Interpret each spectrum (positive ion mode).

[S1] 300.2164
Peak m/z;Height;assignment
85.029;100;C4H5O2+
139.111;16;C9H15O+ (C7H15NO3 lost)
111.117;12;C8H15+ (C8H15NO4 lost)
69.070;11;
255.113;11;
300.216;10;C16H30NO4+ (precursor)
60.081;9;C3H10N+
99.044;8;
164.872;6;
240.088;4;
ID: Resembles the [M]+ spectrum of CAR 5:1 (m/z 244.1543); the precursor differs by +C4H8. That gives C16H30NO4+. The scaffold is a hypothesis. Observed at 444 s.

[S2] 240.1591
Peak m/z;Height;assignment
163.075;100;C10H11O2+ (C3H11NO lost)
159.116;56;C12H15+ (CH7NO3 lost)
205.120;29;
177.093;23;
151.850;21;
58.944;20;
117.071;18;
177.127;18;C12H17O+ (CH5NO2 lost)
131.086;15;C10H11+ (C3H11NO3 lost)
72.044;14;C3H6NO+ (C10H16O2 lost)
ID: Ion formula C13H22NO3+; adduct and structure open. Confidence 0.99. Observed at 492 s.
Chance of each structure for C13H18O3 [M+NH4]+: 0.28 2-Hydroxyibuprofen, CC(C(=O)O)c1ccc(CC(C)(C)O)cc1 | 0.05 3-Hydroxyibuprofen, CC(CO)Cc1ccc(C(C)C(=O)O)cc1 | 0.67 other

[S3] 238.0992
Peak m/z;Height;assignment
238.098;100;C13H17ClNO+ (precursor)
139.030;76;C8H8Cl+ (C5H9NO lost)
167.049;63;C9H10ClN+•
131.073;46;C9H9N+•
166.041;38;C9H9ClN+ (C4H8O lost)
71.073;23;
72.081;21;C4H10N+ (C9H7ClO lost)
167.025;15;C9H8ClO+ (C4H9N lost)
184.051;14;C9H11ClNO+ (C4H6 lost)
55.054;10;C4H7+ (C9H10ClNO lost)
ID: Level 2: Radafaxine | C13H18ClNO2 | [M+H-H2O]+ | OC1(c2cccc(Cl)c2)OCC(C)(C)NC1C. Compound class: Organoheterocyclic compounds > Oxazinanes. Observed at 371 s.

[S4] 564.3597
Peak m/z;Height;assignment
133.085;100;C6H13O3+
116.070;62;
89.059;47;C4H9O2+
86.097;31;
547.330;22;C24H51O13+ (NH3 lost)
177.111;17;
564.354;15;C24H54NO13+ (precursor)
492.710;11;
389.104;10;
156.076;9;
ID: Ion formula C24H54NO13+; adduct and structure open. Likely class: Organooxygen compounds. Confidence 0.96. Observed at 418 s.

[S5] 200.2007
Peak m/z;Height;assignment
200.202;100;C12H26NO+ (precursor)
88.075;68;C4H10NO+ (C8H16 lost)
108.044;59;
144.138;57;C8H18NO+ (C4H8 lost)
168.866;56;
43.055;51;C3H7+ (C9H19NO lost)
71.049;43;C4H7O+ (C8H19N lost)
171.092;39;
57.071;36;C4H9+ (C8H17NO lost)
130.158;29;C8H20N+ (C4H6O lost)
ID: Ion C12H26NO+, likely [M+H]+ of C12H25NO; structure open. Confidence 0.94. Observed at 635 s.
Chance of each structure for C12H25NO [M+H]+: 0.25 Dodecanamide, CCCCCCCCCCCC(N)=O | 0.75 other

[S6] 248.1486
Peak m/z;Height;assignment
230.137;100;C11H20NO4+ (H2O lost)
98.096;36;C6H12N+ (C5H10O5 lost)
86.096;33;C5H12N+ (C6H10O5 lost)
203.047;21;
128.106;16;C7H14NO+ (C4H8O4 lost)
146.027;16;
100.021;14;
69.071;13;
85.027;8;C4H5O2+ (C7H17NO3 lost)
56.049;7;C3H6N+ (C8H16O5 lost)
ID: Ion C11H22NO5+, likely [M+H]+ of C11H21NO5; structure open. Confidence 0.91. Observed at 178 s.
Chance of each structure for C11H21NO5 [M+H]+: 0.12 OCC1OC(O)(CN2CCCCC2)C(O)C1O | 0.05 2-(hydroxymethyl)-6-piperidin-1-yloxane-3,4,5-triol, OCC1OC(N2CCCCC2)C(O)C(O)C1O | 0.83 other

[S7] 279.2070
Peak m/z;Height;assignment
219.173;100;C15H23O+ (CH4N2O lost)
149.023;34;
57.070;16;C4H9+
163.111;10;C11H15O+ (C5H12N2O lost)
73.040;7;C2H5N2O+
67.054;4;
121.101;3;
220.174;3;
95.084;2;
93.069;2;
ID: Ion C16H27N2O2+, likely [M+H]+ of C16H26N2O2; structure open. Likely class: Benzene and substituted derivatives. Confidence 0.96. Observed at 640 s.
Chance of each structure for C16H26N2O2 [M+H]+: 0.26 (3,5-ditert-butyl-4-hydroxyphenyl)methylurea, CC(C)(C)c1cc(CNC(N)=O)cc(C(C)(C)C)c1O | 0.12 CN(Cc1cc(C(C)(C)C)c(O)c(C(C)(C)C)c1)N=O (in silico) | 0.62 other

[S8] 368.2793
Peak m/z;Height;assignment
85.028;100;C4H5O2+
368.278;54;C21H38NO4+ (precursor)
60.081;17;C3H10N+
189.163;10;C14H21+ (C7H17NO4 lost)
144.102;6;C7H14NO2+
69.070;5;C5H9+
123.116;5;C9H15+
133.101;5;C10H13+
86.032;3;
81.070;3;
ID: Ion formula C21H38NO4+; adduct and structure open. Likely class: Fatty Acyls. Confidence 1.00. Observed at 584 s.

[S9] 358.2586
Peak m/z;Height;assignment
358.258;100;C19H36NO5+ (precursor)
85.028;47;C4H5O2+
81.070;23;C6H9+
137.133;20;
60.081;16;C3H10N+
95.086;15;C7H11+
155.143;11;C10H19O+
179.139;10;
197.152;9;
145.050;9;C6H9O4+
ID: Level 3: CAR 12:1;O | C19H35NO5 | [M+H]+. Observed at 519 s.

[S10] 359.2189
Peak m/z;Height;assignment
341.207;100;C20H30NaO3+ (H2O lost)
359.223;42;
179.141;26;C10H20NaO+ (C10H12O3 lost)
93.070;22;C7H9+
137.126;22;
69.069;20;C5H9+
147.080;19;C10H11O+
327.815;19;
177.082;15;
185.869;15;
ID: Ion formula C20H32NaO4+; adduct and structure open. Confidence 0.92. Observed at 625 s.

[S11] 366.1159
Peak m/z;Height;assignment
366.115;100;C15H21NNaO8+ (precursor)
246.072;59;
201.059;24;
348.102;21;
322.126;17;C14H21NNaO6+ (CO2 lost)
202.068;16;C6H13NNaO5+ (C9H8O3 lost)
304.114;10;C14H19NNaO5+ (CH2O3 lost)
143.032;10;C4H8NaO4+
330.092;9;
185.036;9;
ID: Ion formula C15H21NNaO8+; adduct and structure open. Confidence 0.95. Observed at 155 s.

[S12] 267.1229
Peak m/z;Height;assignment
43.018;100;C2H3O+
161.096;81;C11H13O+ (C3H6O4 lost)
175.075;55;C11H11O2+ (C3H8O3 lost)
165.050;53;
95.086;48;C7H11+ (C7H8O5 lost)
57.069;47;C4H9+
203.106;38;C13H15O2+ (CH2O2 + H2O lost)
91.052;34;
45.034;33;C2H5O+
207.098;32;
ID: Ion formula C14H19O5+; adduct and structure open. Confidence 0.97. Observed at 484 s.

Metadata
Organism or sample type: Homo sapiens
Acquired on: 6545 Q-TOF LC/MS
Dataset: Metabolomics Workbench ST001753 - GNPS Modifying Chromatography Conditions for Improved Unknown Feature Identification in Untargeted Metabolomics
